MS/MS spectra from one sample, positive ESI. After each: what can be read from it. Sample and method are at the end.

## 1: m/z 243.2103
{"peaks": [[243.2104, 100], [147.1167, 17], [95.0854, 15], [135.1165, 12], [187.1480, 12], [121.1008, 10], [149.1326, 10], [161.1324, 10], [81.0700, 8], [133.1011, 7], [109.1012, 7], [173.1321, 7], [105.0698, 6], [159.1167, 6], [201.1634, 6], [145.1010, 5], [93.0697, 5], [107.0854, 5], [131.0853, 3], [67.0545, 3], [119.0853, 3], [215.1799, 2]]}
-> Fragments: 147.1167 C11H15+, 135.1165 C10H15+, 95.0854 C7H11+. The ion is C18H27+. (p = 1.00). It comes off at 320 s.

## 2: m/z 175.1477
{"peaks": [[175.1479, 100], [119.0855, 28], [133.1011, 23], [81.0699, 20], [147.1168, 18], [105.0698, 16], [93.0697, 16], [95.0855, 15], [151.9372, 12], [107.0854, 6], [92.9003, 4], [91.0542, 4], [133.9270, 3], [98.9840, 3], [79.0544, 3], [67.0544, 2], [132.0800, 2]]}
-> Fragment formulas: 133.1011 C10H13+, 119.0855 C9H11+. The ion is C13H19+. (p = 1.00). It comes off at 321 s.

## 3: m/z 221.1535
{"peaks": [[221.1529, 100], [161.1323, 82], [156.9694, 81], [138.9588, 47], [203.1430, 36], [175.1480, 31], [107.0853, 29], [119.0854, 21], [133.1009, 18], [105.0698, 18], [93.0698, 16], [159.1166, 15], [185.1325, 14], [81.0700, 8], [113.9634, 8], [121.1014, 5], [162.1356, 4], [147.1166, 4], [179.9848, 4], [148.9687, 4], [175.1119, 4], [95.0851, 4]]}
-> Assigned ions: 203.1430 C14H19O+, 175.1480 C13H19+, 161.1323 C12H17+, 107.0853 C8H11+. Likely formula C14H20O2 ([M+H]+, ion C14H21O2+). (p = 0.90). It comes off at 322 s.
Candidates for C14H20O2 [M+H]+, with the chance of each: 0.10 C=C1CCCC2(C)CC3OC(=O)CC3CC12; 0.90 none of these

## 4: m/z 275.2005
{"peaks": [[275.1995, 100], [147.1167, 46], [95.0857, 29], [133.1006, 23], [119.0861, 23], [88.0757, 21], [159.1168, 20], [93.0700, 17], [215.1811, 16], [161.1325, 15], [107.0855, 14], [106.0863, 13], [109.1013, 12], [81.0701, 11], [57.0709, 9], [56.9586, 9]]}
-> Peaks explained: 147.1167 C11H15+, 133.1006 C10H13+, 119.0861 C9H11+, 95.0857 C7H11+. The ion is C18H27O2+. (p = 0.98). It comes off at 322 s.
Candidates for C18H26O2 [M+H]+, with the chance of each: 0.14 CC#CCC(C)C1=CCC2C(OC(C)=O)CCCC12C; 0.86 none of these

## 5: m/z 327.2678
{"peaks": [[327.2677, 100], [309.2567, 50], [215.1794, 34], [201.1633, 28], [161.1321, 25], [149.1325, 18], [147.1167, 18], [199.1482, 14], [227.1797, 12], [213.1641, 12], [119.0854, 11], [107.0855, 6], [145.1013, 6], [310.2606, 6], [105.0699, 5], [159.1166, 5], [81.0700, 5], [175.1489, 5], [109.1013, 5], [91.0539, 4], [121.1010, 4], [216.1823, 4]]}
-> Fragment formulas: 309.2567 C23H33+, 215.1794 C16H23+, 201.1633 C15H21+, 161.1321 C12H17+. The ion is C23H35O+. Class: Steroids and steroid derivatives. (p = 0.98). It comes off at 325 s.
Candidates, with the chance of each: 0.18 C=C1C=CCC23CCC4C(CCC5CC(O)CCC54C)C2CCC13 as [M+H]+; 0.09 C#CC(C)C1CCC2C3CC=C4CC(O)CCC4(C)C3CCC12C as [M+H]+; 0.05 CC1CC(O)CC2CCC3=C4CCC5CCCCC5C4=CCC3C12 as [M+H]+; 0.04 C=C=CC(O)C1CCC2C3CCC4CC(O)CCC4(C)C3CCC12C as [M+H-H2O]+; 0.64 none of these

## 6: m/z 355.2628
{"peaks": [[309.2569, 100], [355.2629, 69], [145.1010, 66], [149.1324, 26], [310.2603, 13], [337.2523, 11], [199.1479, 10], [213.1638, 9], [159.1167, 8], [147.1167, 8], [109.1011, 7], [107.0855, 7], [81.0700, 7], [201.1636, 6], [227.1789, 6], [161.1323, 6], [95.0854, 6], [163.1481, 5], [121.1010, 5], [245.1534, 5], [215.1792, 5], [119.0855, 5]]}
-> Fragment formulas: 337.2523 C24H33O+, 309.2569 C23H33+, 149.1324 C11H17+, 145.1010 C11H13+. The ion is C24H35O2+. Class: Steroids and steroid derivatives. (p = 1.00). It comes off at 326 s.

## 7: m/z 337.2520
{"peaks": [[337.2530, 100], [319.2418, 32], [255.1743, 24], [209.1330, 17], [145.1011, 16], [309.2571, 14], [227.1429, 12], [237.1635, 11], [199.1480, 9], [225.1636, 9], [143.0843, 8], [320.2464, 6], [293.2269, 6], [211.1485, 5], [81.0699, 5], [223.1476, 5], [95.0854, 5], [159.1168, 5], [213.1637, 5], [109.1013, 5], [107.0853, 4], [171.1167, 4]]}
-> Peaks explained: 319.2418 C24H31+, 255.1743 C18H23O+, 209.1330 C16H17+, 145.1011 C11H13+. The ion is C24H33O+. (p = 0.90). It comes off at 327 s.

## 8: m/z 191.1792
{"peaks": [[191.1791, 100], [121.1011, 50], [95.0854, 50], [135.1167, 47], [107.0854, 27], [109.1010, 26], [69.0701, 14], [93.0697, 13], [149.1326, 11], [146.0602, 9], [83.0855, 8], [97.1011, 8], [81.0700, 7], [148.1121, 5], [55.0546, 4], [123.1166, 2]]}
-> The ion is C14H23+. (p = 1.00). It comes off at 336 s.

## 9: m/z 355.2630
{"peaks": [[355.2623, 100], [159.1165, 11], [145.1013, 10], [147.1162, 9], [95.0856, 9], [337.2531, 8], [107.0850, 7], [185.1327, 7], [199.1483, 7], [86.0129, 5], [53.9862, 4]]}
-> Fragments: 159.1165 C12H15+, 147.1162 C11H15+, 145.1013 C11H13+. The ion is C24H35O2+. Class: Steroids and steroid derivatives. (p = 0.99). It comes off at 337 s.

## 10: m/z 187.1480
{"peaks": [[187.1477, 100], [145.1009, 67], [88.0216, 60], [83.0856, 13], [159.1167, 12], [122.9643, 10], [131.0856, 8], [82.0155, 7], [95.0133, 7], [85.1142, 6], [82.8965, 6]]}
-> Fragment formulas: 159.1167 C12H15+, 145.1009 C11H13+, 131.0856 C10H11+, 83.0856 C6H11+. The ion is C14H19+. (p = 1.00). It comes off at 341 s.

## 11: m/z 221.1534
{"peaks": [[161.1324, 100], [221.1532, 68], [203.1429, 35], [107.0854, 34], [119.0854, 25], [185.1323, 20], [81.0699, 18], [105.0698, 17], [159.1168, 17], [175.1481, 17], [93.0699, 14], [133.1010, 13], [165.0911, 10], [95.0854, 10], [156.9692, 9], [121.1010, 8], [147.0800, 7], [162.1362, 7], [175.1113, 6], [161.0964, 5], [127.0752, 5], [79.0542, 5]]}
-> Fragment formulas: 203.1429 C14H19O+, 161.1324 C12H17+, 107.0854 C8H11+. The ion is C14H21O2+. (p = 1.00). It comes off at 344 s.

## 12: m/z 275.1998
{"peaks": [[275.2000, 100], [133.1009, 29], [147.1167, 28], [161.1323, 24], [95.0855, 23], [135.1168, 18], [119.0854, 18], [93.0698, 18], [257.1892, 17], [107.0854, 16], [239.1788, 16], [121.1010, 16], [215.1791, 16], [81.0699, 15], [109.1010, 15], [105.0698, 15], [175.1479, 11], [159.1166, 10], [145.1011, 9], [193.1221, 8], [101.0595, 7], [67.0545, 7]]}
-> Main product ions: 147.1167 C11H15+, 133.1009 C10H13+. The ion is C18H27O2+. Class: Fatty Acyls. (p = 1.00). It comes off at 344 s.

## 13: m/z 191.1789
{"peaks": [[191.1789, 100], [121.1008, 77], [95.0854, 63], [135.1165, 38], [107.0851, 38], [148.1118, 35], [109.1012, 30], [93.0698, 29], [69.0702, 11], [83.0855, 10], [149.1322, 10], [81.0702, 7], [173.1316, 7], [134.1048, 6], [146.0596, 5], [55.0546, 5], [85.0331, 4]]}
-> Fragment formulas: 135.1165 C10H15+, 121.1008 C9H13+, 109.1012 C8H13+, 107.0851 C8H11+, 95.0854 C7H11+, 93.0698 C7H9+. The ion is C14H23+. (p = 1.00). It comes off at 350 s.

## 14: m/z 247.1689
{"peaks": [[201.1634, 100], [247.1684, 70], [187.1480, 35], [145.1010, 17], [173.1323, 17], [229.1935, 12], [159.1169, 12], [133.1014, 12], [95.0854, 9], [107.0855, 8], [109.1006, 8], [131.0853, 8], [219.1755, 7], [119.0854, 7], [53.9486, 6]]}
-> Assigned ions: 201.1634 C15H21+, 187.1480 C14H19+, 173.1323 C13H17+, 159.1169 C12H15+, 145.1010 C11H13+, 133.1014 C10H13+. The ion is C16H23O2+. (p = 1.00). It comes off at 359 s.

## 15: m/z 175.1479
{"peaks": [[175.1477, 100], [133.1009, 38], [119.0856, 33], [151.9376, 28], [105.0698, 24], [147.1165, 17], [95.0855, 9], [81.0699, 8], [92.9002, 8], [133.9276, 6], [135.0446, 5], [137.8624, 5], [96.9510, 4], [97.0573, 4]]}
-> Fragments: 147.1165 C11H15+, 133.1009 C10H13+, 119.0856 C9H11+, 105.0698 C8H9+. The ion is C13H19+. (p = 1.00). It comes off at 365 s.

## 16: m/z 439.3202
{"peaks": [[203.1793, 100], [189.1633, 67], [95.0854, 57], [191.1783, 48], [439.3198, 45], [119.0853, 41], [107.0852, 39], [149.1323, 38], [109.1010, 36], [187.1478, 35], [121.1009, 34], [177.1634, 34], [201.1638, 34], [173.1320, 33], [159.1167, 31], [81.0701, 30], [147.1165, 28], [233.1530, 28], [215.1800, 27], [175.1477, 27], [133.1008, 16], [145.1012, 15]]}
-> Peaks explained: 203.1793 C15H23+, 189.1633 C14H21+, 95.0854 C7H11+. The ion is C29H43O3+. (p = 0.99). It comes off at 378 s.

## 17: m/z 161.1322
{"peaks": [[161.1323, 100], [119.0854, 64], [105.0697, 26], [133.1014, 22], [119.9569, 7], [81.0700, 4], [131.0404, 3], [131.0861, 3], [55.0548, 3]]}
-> Main product ions: 133.1014 C10H13+, 119.0854 C9H11+, 105.0697 C8H9+, 81.0700 C6H9+. The ion is C12H17+. (p = 1.00). It comes off at 380 s.

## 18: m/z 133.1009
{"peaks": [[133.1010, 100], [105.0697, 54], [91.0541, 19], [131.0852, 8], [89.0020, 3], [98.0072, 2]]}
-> Main product ions: 105.0697 C8H9+, 91.0541 C7H7+. The ion is C10H13+. (p = 1.00). It comes off at 382 s.

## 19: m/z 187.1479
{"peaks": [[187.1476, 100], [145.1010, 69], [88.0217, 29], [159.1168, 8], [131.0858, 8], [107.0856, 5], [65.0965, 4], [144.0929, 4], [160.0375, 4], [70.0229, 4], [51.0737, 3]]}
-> Peaks explained: 159.1168 C12H15+, 145.1010 C11H13+, 131.0858 C10H11+. The ion is C14H19+. (p = 1.00). It comes off at 387 s.

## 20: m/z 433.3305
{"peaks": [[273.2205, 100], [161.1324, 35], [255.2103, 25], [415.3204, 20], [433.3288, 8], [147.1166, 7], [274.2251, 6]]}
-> Fragments: 415.3204 C27H43O3+, 273.2205 C19H29O+, 255.2103 C19H27+, 161.1324 C12H17+, 147.1166 C11H15+. The ion is C27H45O4+. (p = 1.00). It comes off at 399 s.

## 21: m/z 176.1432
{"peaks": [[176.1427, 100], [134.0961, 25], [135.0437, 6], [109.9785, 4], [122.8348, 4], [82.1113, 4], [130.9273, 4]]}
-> The ion is C12H18N+. (p = 0.95). It comes off at 401 s.

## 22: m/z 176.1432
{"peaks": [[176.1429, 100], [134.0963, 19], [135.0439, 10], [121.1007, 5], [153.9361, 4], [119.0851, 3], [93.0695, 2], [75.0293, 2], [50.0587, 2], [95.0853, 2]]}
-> Peaks explained: 134.0963 C9H12N+, 121.1007 C9H13+, 119.0851 C9H11+, 93.0695 C7H9+. The ion is C12H18N+. (p = 0.99). It comes off at 431 s.

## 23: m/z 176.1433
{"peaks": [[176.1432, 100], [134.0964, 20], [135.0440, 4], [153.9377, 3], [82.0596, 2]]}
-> The ion is C12H18N+. (p = 0.99). It comes off at 443 s.

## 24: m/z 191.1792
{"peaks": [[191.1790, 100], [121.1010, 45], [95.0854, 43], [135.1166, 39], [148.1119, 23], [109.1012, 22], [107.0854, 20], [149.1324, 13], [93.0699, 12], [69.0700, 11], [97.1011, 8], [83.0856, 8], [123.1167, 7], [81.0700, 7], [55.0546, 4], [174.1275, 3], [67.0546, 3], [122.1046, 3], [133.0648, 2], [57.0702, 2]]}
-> Peaks explained: 135.1166 C10H15+, 121.1010 C9H13+, 95.0854 C7H11+. The ion is C14H23+. (p = 1.00). It comes off at 448 s.

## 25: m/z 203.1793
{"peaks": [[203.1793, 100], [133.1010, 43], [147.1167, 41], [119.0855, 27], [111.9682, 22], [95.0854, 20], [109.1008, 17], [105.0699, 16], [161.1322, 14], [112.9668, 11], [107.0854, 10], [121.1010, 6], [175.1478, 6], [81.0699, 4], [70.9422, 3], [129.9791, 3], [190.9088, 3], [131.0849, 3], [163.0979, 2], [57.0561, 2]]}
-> Fragments: 147.1167 C11H15+, 133.1010 C10H13+, 119.0855 C9H11+, 95.0854 C7H11+. The ion is C15H23+. (p = 1.00). It comes off at 449 s.

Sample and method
Sample origin: Rattus
Acquired on: Q Exactive
Preparation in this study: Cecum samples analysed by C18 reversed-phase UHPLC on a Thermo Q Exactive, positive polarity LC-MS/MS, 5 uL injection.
Material: cecum
Method: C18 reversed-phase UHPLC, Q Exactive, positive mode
Dataset: SEED - Rat Cecum
